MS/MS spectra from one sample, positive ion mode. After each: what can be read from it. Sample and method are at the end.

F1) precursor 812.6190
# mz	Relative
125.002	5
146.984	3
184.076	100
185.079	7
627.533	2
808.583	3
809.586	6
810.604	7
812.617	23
Lipid PC 38:3 (C46H86NO8P, [M+H]+); chains and positions are not fixed. Confidence 0.97. Retention 720 s.
Peak formulas, by exact mass: 125.002 C2H6O4P+ | 812.617 C46H87NO8P+ (precursor)

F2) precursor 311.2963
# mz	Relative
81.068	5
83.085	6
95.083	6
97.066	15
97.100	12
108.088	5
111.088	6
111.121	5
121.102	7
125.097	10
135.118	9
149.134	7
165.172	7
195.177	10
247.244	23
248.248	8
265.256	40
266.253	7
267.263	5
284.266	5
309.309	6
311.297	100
Likely formula C20H38O2 ([M+H]+, ion C20H39O2+). Class: Fatty Acyls. Confidence 0.92. Retention 737 s.
Peak formulas, by exact mass: 83.085 C6H11+ | 97.066 C6H9O+ | 97.100 C7H13+ | 121.102 C9H13+ (C11H26O2 lost) | 125.097 C8H13O+ (C12H26O lost) | 135.118 C10H15+ (C10H24O2 lost) | 149.134 C11H17+ (C9H22O2 lost) | 195.177 C13H23O+ (C7H16O lost) | 247.244 C18H31+ (C2H8O2 lost) | 265.256 C18H33O+ (C2H6O lost) | 311.297 C20H39O2+ (precursor)

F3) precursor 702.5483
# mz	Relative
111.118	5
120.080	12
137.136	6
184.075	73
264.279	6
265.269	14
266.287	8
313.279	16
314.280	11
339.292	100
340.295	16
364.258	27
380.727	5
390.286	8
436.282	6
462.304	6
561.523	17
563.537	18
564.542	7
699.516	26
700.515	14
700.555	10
Ion formula probably C39H77NO7P+. Confidence 0.89. Retention 738 s.
Peak formulas, by exact mass: 111.118 C8H15+ | 120.080 C8H10N+ | 266.287 C18H36N+ | 339.292 C21H39O3+ | 436.282 C21H43NO6P+ | 462.304 C23H45NO6P+

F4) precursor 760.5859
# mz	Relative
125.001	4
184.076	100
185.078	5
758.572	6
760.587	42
Fragments are those of a phosphatidylcholine. Mass fits PC 34:1, C42H82NO8P, as [M+H]+. Retention 741 s.

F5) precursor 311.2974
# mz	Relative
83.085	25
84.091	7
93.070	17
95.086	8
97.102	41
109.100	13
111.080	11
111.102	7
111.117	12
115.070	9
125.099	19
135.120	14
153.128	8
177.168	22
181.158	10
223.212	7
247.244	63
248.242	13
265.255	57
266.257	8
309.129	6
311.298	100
Likely formula C20H38O2 ([M+H]+, ion C20H39O2+). Class: Fatty Acyls. Confidence 0.92. Retention 736 s.
Peak formulas, by exact mass: 83.085 C6H11+ | 93.070 C7H9+ | 95.086 C7H11+ | 97.102 C7H13+ | 109.100 C8H13+ | 111.080 C7H11O+ | 111.117 C8H15+ | 153.128 C10H17O+ (C10H22O lost) | 181.158 C12H21O+ (C8H18O lost) | 247.244 C18H31+ (C2H8O2 lost) | 265.255 C18H33O+ (C2H6O lost) | 311.298 C20H39O2+ (precursor)

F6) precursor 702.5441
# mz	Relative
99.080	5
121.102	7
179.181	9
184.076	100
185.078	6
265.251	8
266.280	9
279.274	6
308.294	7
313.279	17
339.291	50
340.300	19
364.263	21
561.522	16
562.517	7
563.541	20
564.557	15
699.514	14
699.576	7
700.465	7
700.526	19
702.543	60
Composition C39H77NO7P+; not identified further. Class: Glycerophospholipids. Confidence 1.00. Retention 741 s.
Peak formulas, by exact mass: 99.080 C6H11O+ | 121.102 C9H13+ | 179.181 C13H23+ | 308.294 C20H38NO+ | 339.291 C21H39O3+ | 702.543 C39H77NO7P+ (precursor)

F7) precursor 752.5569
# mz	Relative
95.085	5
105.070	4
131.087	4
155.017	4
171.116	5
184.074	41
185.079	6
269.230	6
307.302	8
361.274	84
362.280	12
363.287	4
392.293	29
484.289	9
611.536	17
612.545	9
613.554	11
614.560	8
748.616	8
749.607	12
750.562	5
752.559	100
Composition C43H79NO7P+; not identified further. Class: Glycerophospholipids. Confidence 1.00. Retention 735 s.
Peak formulas, by exact mass: 95.085 C7H11+ | 105.070 C8H9+ | 131.087 C10H11+ | 171.116 C13H15+ | 184.074 C5H15NO4P+ | 269.230 C20H29+ | 307.302 C21H39O+ | 361.274 C23H37O3+ | 484.289 C25H43NO6P+ | 752.559 C43H79NO7P+ (precursor)

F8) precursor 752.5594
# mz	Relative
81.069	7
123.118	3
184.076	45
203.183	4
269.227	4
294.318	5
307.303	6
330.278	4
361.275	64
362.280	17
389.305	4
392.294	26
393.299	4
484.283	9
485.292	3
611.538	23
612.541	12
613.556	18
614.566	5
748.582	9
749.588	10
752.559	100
Composition C43H79NO7P+; not identified further. Class: Glycerophospholipids. Confidence 1.00. Retention 733 s.
Peak formulas, by exact mass: 81.069 C6H9+ | 123.118 C9H15+ | 203.183 C15H23+ | 269.227 C20H29+ | 294.318 C20H40N+ | 307.303 C21H39O+ | 361.275 C23H37O3+ | 389.305 C25H41O3+ | 484.283 C25H43NO6P+ | 612.541 C40H70NO3+ (C3H9O4P lost) | 752.559 C43H79NO7P+ (precursor)

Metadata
Source: Mus musculus
Mass spectrometer: maXis
Preparation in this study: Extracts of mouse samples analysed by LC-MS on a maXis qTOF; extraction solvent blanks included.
Model: MUP-uPA
Genotype: Cd8a knockout
Project: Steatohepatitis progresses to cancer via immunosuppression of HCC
